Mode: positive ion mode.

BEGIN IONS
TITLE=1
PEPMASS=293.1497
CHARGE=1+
293.1509 100 C15H21N2O4+ (precursor)
74.0970 26 C4H12N+
275.1389 25 C15H19N2O3+ (H2O lost)
130.0866 10 C6H12NO2+
261.1237 8 C14H17N2O3+ (CH4O lost)
243.1133 8 C14H15N2O2+ (CH6O2 lost)
275.1019 7
233.1285 7 C13H17N2O2+ (C2H4O2 lost)
188.0920 5 C8H14NO4+
70.0657 5 C4H8N+
206.1186 5 C12H16NO2+ (C3H5NO2 lost)
215.1183 5 C13H15N2O+ (C2H6O3 lost)
146.0811 4 C6H12NO3+
128.0708 4 C6H10NO2+
156.0655 4 C7H10NO3+
136.0762 4 C8H10NO+
57.0706 4 C4H9+
191.0827 4 C10H11N2O2+
END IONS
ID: Ion formula C15H21N2O4+; adduct and structure open. (p = 0.99). Elutes at 2.1 min.

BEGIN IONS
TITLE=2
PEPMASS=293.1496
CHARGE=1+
293.1505 100 C15H21N2O4+ (precursor)
130.0865 89 C6H12NO2+
136.0758 38 C8H10NO+
70.0658 26 C4H8N+
275.1392 23 C15H19N2O3+ (H2O lost)
261.1235 22 C14H17N2O3+ (CH4O lost)
233.1290 6 C13H17N2O2+ (C2H4O2 lost)
275.1032 6
188.0942 6
215.1179 5 C13H15N2O+ (C2H6O3 lost)
231.1128 5 C13H15N2O2+ (C2H6O2 lost)
147.0443 5 C9H7O2+
216.0651 4 C12H10NO3+ (C3H11NO lost)
247.1436 4
167.0819 4 C8H11N2O2+
91.0547 4 C7H7+
139.0390 4
119.0495 3
END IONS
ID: Ion formula C15H21N2O4+; adduct and structure open. Likely class: Carboxylic acids and derivatives. (p = 1.00). Elutes at 2.2 min.

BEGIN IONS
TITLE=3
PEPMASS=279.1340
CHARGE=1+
279.1349 100 C14H19N2O4+ (precursor)
147.0917 41 C9H11N2+
247.1079 23 C13H15N2O3+ (CH4O lost)
261.1233 19 C14H17N2O3+ (H2O lost)
219.1129 9 C12H15N2O2+ (C2H4O2 lost)
235.1445 7 C13H19N2O2+ (CO2 lost)
262.1081 6 C14H16NO4+ (NH3 lost)
149.0237 6 C8H5O3+
234.1125 5 C13H16NO3+ (CH3NO lost)
261.0885 5
159.0805 4 C11H11O+
261.1564 4
247.1389 4
145.1007 4 C11H13+
233.1264 3
187.0745 3
247.0771 3
119.0863 3 C9H11+
END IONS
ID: Ion formula C14H19N2O4+; adduct and structure open. (p = 0.95). Elutes at 2.1 min.

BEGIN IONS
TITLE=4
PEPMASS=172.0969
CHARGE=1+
70.0657 100 C4H8N+
112.0760 93 C6H10NO+ (C2H4O2 lost)
130.0864 22 C6H12NO2+ (C2H2O lost)
148.9769 16
140.0706 10 C7H10NO2+ (CH4O lost)
172.0968 7 C8H14NO3+ (precursor)
130.9666 6
89.9404 4
107.9507 4
125.9617 3
84.0449 2
96.0450 2
END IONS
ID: Ion formula C8H14NO3+; adduct and structure open. (p = 1.00). Elutes at 2.3 min.

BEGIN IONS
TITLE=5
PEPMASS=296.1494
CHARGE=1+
186.0914 100 C12H12NO+
218.1174 68 C13H16NO2+ (C2H6O3 lost)
264.1231 56 C14H18NO4+ (CH4O lost)
278.1387 44 C15H20NO4+ (H2O lost)
296.1505 44 C15H22NO5+ (precursor)
246.1130 37 C14H16NO3+ (CH6O2 lost)
158.0967 25 C11H12N+
190.0864 25 C11H12NO2+
159.0658 23 C7H11O4+
135.0802 23 C9H11O+
91.0548 19 C7H7+
236.1286 14 C13H18NO3+ (C2H4O2 lost)
204.1028 13 C12H14NO2+ (C3H8O3 lost)
84.0449 13 C4H6NO+
222.1491 12 C13H20NO2+ (C2H2O3 lost)
278.1027 12
119.0730 9
99.0445 9 C5H7O2+
END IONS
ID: Ion C15H22NO5+, likely [M+H]+ of C15H21NO5; structure open. Likely class: Carboxylic acids and derivatives. (p = 0.99). Elutes at 2.8 min.

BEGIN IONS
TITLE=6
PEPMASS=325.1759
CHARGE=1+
136.0758 100 C8H10NO+
278.1385 41 C15H20NO4+ (CH5NO lost)
153.1023 40 C8H13N2O+
325.1782 32 C16H25N2O5+ (precursor)
218.1178 30 C13H16NO2+
155.0703 21 C8H11O3+
250.1439 17 C14H20NO3+ (C2H5NO2 lost)
124.0760 14 C7H10NO+
108.0813 11 C7H10N+
173.0967 11 C12H13O+
190.1223 11 C12H16NO+
230.1179 10 C14H16NO2+ (C2H9NO3 lost)
247.1440 9 C14H19N2O2+ (C2H6O3 lost)
190.0869 7 C11H12NO2+
140.0703 7 C7H10NO2+
176.0713 7 C10H10NO2+
307.1280 7
208.0973 6 C11H14NO3+
END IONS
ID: Ion formula C16H25N2O5+; adduct and structure open. (p = 0.98). Elutes at 1.9 min.

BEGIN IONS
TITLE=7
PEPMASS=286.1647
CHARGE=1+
130.0864 100 C6H12NO2+
154.0499 56 C7H8NO3+
98.0604 43 C5H8NO+
101.0601 39 C5H9O2+
230.1017 16
86.0606 10 C4H8NO+
69.0705 9 C5H9+
208.1333 7 C12H18NO2+ (C2H6O3 lost)
70.0659 7 C4H8N+
186.0762 6 C8H12NO4+
113.0599 6 C6H9O2+
218.1022 5 C9H16NO5+ (C5H8 lost)
89.0603 5 C4H9O2+
86.0969 5 C5H12N+
268.1526 4
85.0292 4 C4H5O2+
180.1015 4 C10H14NO2+
154.1237 4
END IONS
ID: Ion formula C14H24NO5+; adduct and structure open. (p = 0.97). Elutes at 2.2 min.

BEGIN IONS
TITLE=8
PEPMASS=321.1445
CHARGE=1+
321.1448 100 C16H21N2O5+ (precursor)
289.1180 36 C15H17N2O4+ (CH4O lost)
303.1355 27 C16H19N2O4+ (H2O lost)
271.1077 19 C15H15N2O3+ (CH6O2 lost)
261.1231 12 C14H17N2O3+ (C2H4O2 lost)
257.0919 11 C14H13N2O3+ (C2H8O2 lost)
243.1132 11 C14H15N2O2+ (C2H6O3 lost)
303.0955 7
247.1073 7 C13H15N2O3+ (C3H6O2 lost)
74.0970 6 C4H12N+
275.1369 5
289.1537 5
289.0824 4
229.0962 4
134.0970 4 C9H12N+
173.0968 3 C12H13O+
138.0552 3 C7H8NO2+
217.0855 3 C13H13O3+
END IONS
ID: Ion formula C16H21N2O5+; adduct and structure open. (p = 0.97). Elutes at 2.1 min.
Possible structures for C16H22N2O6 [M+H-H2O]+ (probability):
Pyriferine b, C=C1CCC(OC)C(=O)C1=C(O)C1(C)NC(=O)CCC(N)C(=O)O1 (18%)
something else (82%)

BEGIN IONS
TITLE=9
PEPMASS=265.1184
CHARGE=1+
247.1078 100 C13H15N2O3+ (H2O lost)
229.0973 94 C13H13N2O2+ (2 H2O lost)
265.1179 90 C13H17N2O4+ (precursor)
201.1026 8 C12H13N2O+ (CH2O2 + H2O lost)
247.1422 7
219.1144 5
233.0923 4 C12H13N2O3+ (CH4O lost)
72.0812 3
233.1293 3
186.0918 2
218.8782 2
205.0990 2
152.0702 2
END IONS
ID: Ion formula C13H17N2O4+; adduct and structure open. (p = 1.00). Elutes at 1.9 min.

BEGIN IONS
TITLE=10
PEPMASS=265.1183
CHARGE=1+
233.0921 100 C12H13N2O3+ (CH4O lost)
265.1182 68 C13H17N2O4+ (precursor)
215.0816 45 C12H11N2O2+ (CH6O2 lost)
105.0702 40 C8H9+
122.0966 16 C8H12N+
248.1280 12
84.0450 12 C4H6NO+
204.0528 11 C10H8N2O3+•
205.0642 6
205.0971 5 C11H13N2O2+ (C2H4O2 lost)
233.1257 4
247.1069 4
144.0654 4
187.0515 3
205.1355 3
187.0864 3
120.0809 2
163.0754 2
END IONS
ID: Ion formula C13H17N2O4+; adduct and structure open. (p = 0.91). Elutes at 2.7 min.

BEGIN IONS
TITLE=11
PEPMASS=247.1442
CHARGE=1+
247.1443 100 C14H19N2O2+ (precursor)
229.1336 82 C14H17N2O+ (H2O lost)
201.1387 39 C13H17N2+ (CH2O2 lost)
219.1503 5 C13H19N2O+ (CO lost)
186.1150 3
174.1152 3
203.1543 3
218.0484 2
200.1310 2
173.0962 2
END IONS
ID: Ion formula C14H19N2O2+; adduct and structure open. (p = 1.00). Elutes at 2.3 min.

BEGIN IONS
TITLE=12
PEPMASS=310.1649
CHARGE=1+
310.1642 100 C16H24NO5+ (precursor)
88.0398 34 C3H6NO2+
250.1438 24 C14H20NO3+ (C2H4O2 lost)
192.1017 19 C11H14NO2+
160.0758 12 C10H10NO+
132.0808 11 C9H10N+
190.1229 9 C12H16NO+
268.1542 8 C14H22NO4+ (C2H2O lost)
149.0965 7 C10H13O+
208.1330 7 C12H18NO2+
165.0912 7 C10H13O2+
252.1236 5 C13H18NO4+ (C3H6O lost)
80.0501 5 C5H6N+
172.1112 5
232.1342 5 C14H18NO2+ (C2H6O3 lost)
111.0807 4 C7H11O+
236.0917 4 C12H14NO4+ (C4H10O lost)
176.1067 4 C11H14NO+
END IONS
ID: Ion formula C16H24NO5+; adduct and structure open. (p = 1.00). Elutes at 1.9 min.

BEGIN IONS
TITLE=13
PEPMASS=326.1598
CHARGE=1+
266.1390 100 C14H20NO4+ (C2H4O2 lost)
326.1606 96 C16H24NO6+ (precursor)
88.0400 61 C3H6NO2+
248.1280 56 C14H18NO3+ (C2H6O3 lost)
152.0705 55 C8H10NO2+
74.0972 53 C4H12N+
202.1227 41 C13H16NO+
308.1519 34
80.0501 32 C5H6N+
220.1339 32 C13H18NO2+
126.0552 29 C6H8NO2+
252.1602 29 C14H22NO3+ (C2H2O3 lost)
308.1129 29
230.1190 28
203.1063 25 C13H15O2+
102.0554 25 C4H8NO2+
138.1280 25 C9H16N+
212.0906 24
END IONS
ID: Ion C16H24NO6+, likely [M+H]+ of C16H23NO6; structure open. Likely class: Carboxylic acids and derivatives. (p = 0.93). Elutes at 2.4 min.

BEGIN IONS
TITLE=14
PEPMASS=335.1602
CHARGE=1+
303.1336 100 C16H19N2O4+ (CH4O lost)
335.1608 77 C17H23N2O5+ (precursor)
229.0979 21 C13H13N2O2+
230.1049 11 C13H14N2O2+•
317.1494 11 C17H21N2O4+ (H2O lost)
271.1067 9
275.1390 8 C15H19N2O3+ (C2H4O2 lost)
275.1024 8 C14H15N2O4+ (C3H8O lost)
243.1122 7
317.1112 7
285.0867 6
257.0901 6
74.0972 6 C4H12N+
219.2537 5
261.1237 5 C14H17N2O3+ (C3H6O2 lost)
303.0988 4
157.1017 4
145.1016 3
END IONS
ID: Ion formula C17H23N2O5+; adduct and structure open. (p = 0.90). Elutes at 2.6 min.

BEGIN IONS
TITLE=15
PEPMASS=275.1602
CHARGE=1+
86.0970 100 C5H12N+
162.0762 37 C6H12NO4+
102.0554 29 C4H8NO2+
69.0705 9 C5H9+
257.1271 7
140.0704 4
130.0493 4
116.0705 4
243.1131 3
172.0602 3
100.1123 3
84.0450 3
83.0492 2
243.0754 2
126.0546 2
69.0340 2
71.0859 2
113.0598 2
END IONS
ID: Ion C12H23N2O5+, likely [M+H]+ of C12H22N2O5; structure open. Likely class: Carboxylic acids and derivatives. (p = 0.97). Elutes at 1.9 min.

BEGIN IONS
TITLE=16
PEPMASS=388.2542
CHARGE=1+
89.0602 100 C4H9O2+
74.0971 64
133.0861 52 C6H13O3+
216.8856 37
303.3272 12
177.1118 11 C8H17O4+
86.0970 10
84.0447 7
135.0804 7 C9H11O+
57.0704 6 C4H9+
307.1205 6
70.0658 6
88.0393 5
72.0819 5
370.1744 5
138.0898 5
90.9708 4
END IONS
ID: Ion formula C16H38NO9+; adduct and structure open. Likely class: Organooxygen compounds. (p = 0.91). Elutes at 2.8 min.

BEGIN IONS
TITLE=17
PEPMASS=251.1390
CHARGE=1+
120.0810 100 C8H10N+
251.1380 28 C13H19N2O3+ (precursor)
177.0905 7 C11H13O2+ (C2H6N2O lost)
206.1182 7 C12H16NO2+ (CH3NO lost)
191.1216 7
219.1116 6
233.0945 6
233.1281 5 C13H17N2O2+ (H2O lost)
104.0710 5 C4H10NO2+
119.0858 3
146.0597 3
105.0703 3
177.0546 3
145.1012 3
206.0820 2
121.1010 2
135.0806 2
95.0498 2
END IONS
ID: Ion C13H19N2O3+, likely [M+H]+ of C13H18N2O3; structure open. Likely class: Carboxylic acids and derivatives. (p = 0.92). Elutes at 2.2 min.
Possible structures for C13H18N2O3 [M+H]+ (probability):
COC(=O)C(C)NC(=O)C(N)Cc1ccccc1 (13%)
something else (87%)

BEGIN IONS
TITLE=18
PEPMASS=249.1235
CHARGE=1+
231.1130 100 C13H15N2O2+ (H2O lost)
249.1229 97 C13H17N2O3+ (precursor)
217.0978 19 C12H13N2O2+ (CH4O lost)
217.0726 16
205.1336 10 C12H17N2O+ (CO2 lost)
216.0894 10
189.1026 8 C11H13N2O+ (C2H4O2 lost)
231.0285 6
231.1398 6
203.1188 6 C12H15N2O+ (CH2O2 lost)
91.0547 5 C7H7+
232.0973 5 C13H14NO3+ (NH3 lost)
161.0967 4 C11H13O+ (C2H4N2O2 lost)
204.1025 4
144.0809 4
214.0869 4
188.0936 4
145.1009 4
END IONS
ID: Ion formula C13H17N2O3+; adduct and structure open. (p = 1.00). Elutes at 2.0 min.
Possible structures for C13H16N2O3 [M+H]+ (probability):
CC1=C(N2CC2)C(=O)C(CCO)=C(N2CC2)C1=O (7%)
Cc1c(CO)c2c(n1C)C(=O)C=C(N(C)C)C2=O (7%)
something else (86%)

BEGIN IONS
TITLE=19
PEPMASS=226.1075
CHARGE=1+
137.0596 100 C8H9O2+ (C3H7NO2 lost)
62.0607 97 C2H8NO+
208.0969 81 C11H14NO3+ (H2O lost)
226.1077 80 C11H16NO4+ (precursor)
84.0813 78 C5H10N+
194.0801 21
166.0850 21
152.0703 15 C8H10NO2+ (C3H6O2 lost)
220.0822 14
124.0757 14 C7H10NO+
194.0448 12
81.0704 11 C6H9+
194.1532 9
138.0904 8
209.0799 8
105.0697 8 C8H9+
84.0450 8 C4H6NO+
152.1067 7 C9H14NO+ (C2H2O3 lost)
END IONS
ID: Ion C11H16NO4+, likely [M+H]+ of C11H15NO4; structure open. (p = 0.94). Elutes at 2.4 min.

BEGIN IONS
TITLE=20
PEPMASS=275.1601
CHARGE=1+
86.0969 100 C5H12N+
146.1176 69 C7H16NO2+
102.0554 69 C4H8NO2+
215.1388 33 C10H19N2O3+ (C2H4O2 lost)
141.1021 19 C7H13N2O+
166.0862 19 C9H12NO2+
60.0451 15 C2H6NO+
170.1178 14 C9H16NO2+
243.1119 12
201.1224 11
226.1076 10 C11H16NO4+ (CH7NO lost)
69.0705 7 C5H9+
214.9768 6
257.1283 6
110.0241 6 C5H4NO2+
183.1133 6 C9H15N2O2+ (C3H8O3 lost)
130.0654 6 C9H8N+
88.0396 5 C3H6NO2+
END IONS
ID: Ion C12H23N2O5+, likely [M+H]+ of C12H22N2O5; structure open. Likely class: Carboxylic acids and derivatives. (p = 0.97). Elutes at 2.5 min.

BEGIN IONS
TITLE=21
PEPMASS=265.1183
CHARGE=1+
265.1183 100 C13H17N2O4+ (precursor)
247.1078 39 C13H15N2O3+ (H2O lost)
233.1283 9
204.1018 6 C12H14NO2+ (CH3NO2 lost)
247.1433 4
233.0928 2 C12H13N2O3+ (CH4O lost)
221.1277 2
219.0101 2
190.1102 2
114.0551 2 C5H8NO2+
105.0705 1
205.1339 1
177.0662 1
194.1366 1
215.1181 1
215.0825 1
177.0909 1
173.0963 1
END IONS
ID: Best ion formula, uncertain: C13H17N2O4+. (p = 0.81). Elutes at 2.2 min.

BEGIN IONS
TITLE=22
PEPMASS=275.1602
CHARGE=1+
72.0814 100 C4H10N+
215.1185 55
132.1020 51 C6H14NO2+
84.0449 42 C4H6NO+
86.0969 17 C5H12N+
144.0656 14 C6H10NO3+
162.0760 13 C6H12NO4+
198.1125 12 C10H16NO3+ (C2H7NO2 lost)
102.0552 11 C4H8NO2+
243.1124 11
257.1294 11
82.0658 9 C5H8N+
258.1346 9 C12H20NO5+ (NH3 lost)
55.0549 6 C4H7+
215.0811 5
170.1177 4 C9H16NO2+
98.0603 4
116.0708 4
END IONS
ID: Ion C12H23N2O5+, likely [M+H]+ of C12H22N2O5; structure open. Likely class: Carboxylic acids and derivatives. (p = 0.95). Elutes at 2.0 min.
Possible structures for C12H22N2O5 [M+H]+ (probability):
COC(=O)C(N)CCC(=O)NC(C(=O)OC)C(C)C (in silico) (14%)
something else (86%)

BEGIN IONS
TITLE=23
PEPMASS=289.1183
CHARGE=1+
271.1077 100 C15H15N2O3+ (H2O lost)
289.1180 32 C15H17N2O4+ (precursor)
150.0914 8 C9H12NO+
197.1090 5
257.0929 4 C14H13N2O3+ (CH4O lost)
225.1017 4 C14H13N2O+ (CH2O2 + H2O lost)
271.1376 3
253.0973 3
143.0856 2
124.0758 2
150.1274 2
END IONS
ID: Ion formula C15H17N2O4+; adduct and structure open. (p = 0.99). Elutes at 2.7 min.

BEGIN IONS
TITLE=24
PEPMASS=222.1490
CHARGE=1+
222.1489 100 C13H20NO2+ (precursor)
150.0914 56 C9H12NO+ (C4H8O lost)
108.0811 33 C7H10N+
68.0502 23 C4H6N+
99.0445 22 C5H7O2+
122.0967 20 C8H12N+
106.0655 16 C7H8N+
179.1066 15 C11H15O2+ (C2H5N lost)
194.1541 11 C12H20NO+ (CO lost)
204.1383 10 C13H18NO+ (H2O lost)
80.0501 8 C5H6N+
56.0502 7 C3H6N+
79.0548 7 C6H7+
70.0658 6 C4H8N+
124.1122 6 C8H14N+ (C5H6O2 lost)
105.0705 5 C8H9+
108.0449 5 C6H6NO+
97.0290 5 C5H5O2+
END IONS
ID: Ion formula C13H20NO2+; adduct and structure open. (p = 1.00). Elutes at 2.3 min.

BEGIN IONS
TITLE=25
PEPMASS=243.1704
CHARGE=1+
130.0864 100 C6H12NO2+
70.0658 40 C4H8N+
86.0970 34 C5H12N+
243.1713 5 C12H23N2O3+ (precursor)
END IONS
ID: Ion C12H23N2O3+, likely [M+H]+ of C12H22N2O3; structure open. Likely class: Carboxylic acids and derivatives. (p = 0.98). Elutes at 2.4 min.

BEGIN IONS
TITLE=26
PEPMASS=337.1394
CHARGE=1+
337.1389 100 C16H21N2O6+ (precursor)
305.1136 38 C15H17N2O5+ (CH4O lost)
287.1027 22 C15H15N2O4+ (CH6O2 lost)
319.1284 18
277.1179 16 C14H17N2O4+ (C2H4O2 lost)
169.0496 14 C8H9O4+
139.0388 13 C7H7O3+
249.1234 8 C13H17N2O3+ (C3H4O3 lost)
305.1507 7
111.0443 7 C6H7O2+
101.0601 7 C5H9O2+
319.1658 7
245.0905 6 C10H15NO6+•
259.1062 6 C11H17NO6+•
99.0446 5 C5H7O2+
273.0853 5
74.0970 4 C4H12N+
87.0445 4 C4H7O2+
END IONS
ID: Ion formula C16H21N2O6+; adduct and structure open. (p = 0.96). Elutes at 2.4 min.

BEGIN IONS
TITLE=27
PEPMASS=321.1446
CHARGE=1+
321.1451 100 C16H21N2O5+ (precursor)
271.1077 67 C15H15N2O3+ (CH6O2 lost)
303.1339 44 C16H19N2O4+ (H2O lost)
243.1130 12 C14H15N2O2+ (C2H6O3 lost)
277.1543 12 C15H21N2O3+ (CO2 lost)
178.1098 10 C10H14N2O+•
245.1283 7 C14H17N2O2+ (C2H4O3 lost)
289.1187 6 C15H17N2O4+ (CH4O lost)
229.0984 6 C13H13N2O2+ (C3H8O3 lost)
253.0966 4
261.1232 3 C14H17N2O3+ (C2H4O2 lost)
215.1174 3 C13H15N2O+
177.1032 3
275.1393 2
259.1418 2
219.0133 2
247.1072 2
173.0961 2
END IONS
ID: Ion formula C16H21N2O5+; adduct and structure open. (p = 1.00). Elutes at 2.4 min.

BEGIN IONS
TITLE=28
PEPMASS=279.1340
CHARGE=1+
279.1344 100 C14H19N2O4+ (precursor)
261.1234 64 C14H17N2O3+ (H2O lost)
235.1441 16 C13H19N2O2+ (CO2 lost)
58.0658 9 C3H8N+
247.1080 6 C13H15N2O3+ (CH4O lost)
84.0811 4 C5H10N+
261.1566 3
219.1129 3
229.0980 2
59.0498 2
99.0444 2
190.0865 2
202.1246 1
127.0388 1
233.1268 1
131.0857 1
END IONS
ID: Best ion formula, uncertain: C14H19N2O4+. (p = 0.84). Elutes at 2.0 min.

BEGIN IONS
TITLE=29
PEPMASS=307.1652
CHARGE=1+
307.1657 100 C16H23N2O4+ (precursor)
205.0975 34 C11H13N2O2+
88.0762 31 C4H10NO+
261.1243 19 C14H17N2O3+ (C2H6O lost)
275.1389 15 C15H19N2O3+ (CH4O lost)
289.1538 11
247.1075 11 C13H15N2O3+ (C3H8O lost)
257.1280 11 C15H17N2O2+ (CH6O2 lost)
230.0820 10 C13H12NO3+ (C3H11NO lost)
289.1172 8
111.0807 7 C7H11O+
206.1039 6
229.0995 6
193.1212 6
202.0857 5 C12H12NO2+
163.0867 5 C9H11N2O+
159.0804 4 C11H11O+
247.1432 4
END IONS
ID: Ion formula C16H23N2O4+; adduct and structure open. (p = 0.93). Elutes at 2.6 min.

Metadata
Source given for the study: environmental samples
MS platform: Q Exactive HF
Preparation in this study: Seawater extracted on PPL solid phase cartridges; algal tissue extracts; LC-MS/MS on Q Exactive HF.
Water position: Benthos
Extract: PPL solid phase extraction
Setting: kelp forest site 1
Material: seawater dissolved organic matter
Project: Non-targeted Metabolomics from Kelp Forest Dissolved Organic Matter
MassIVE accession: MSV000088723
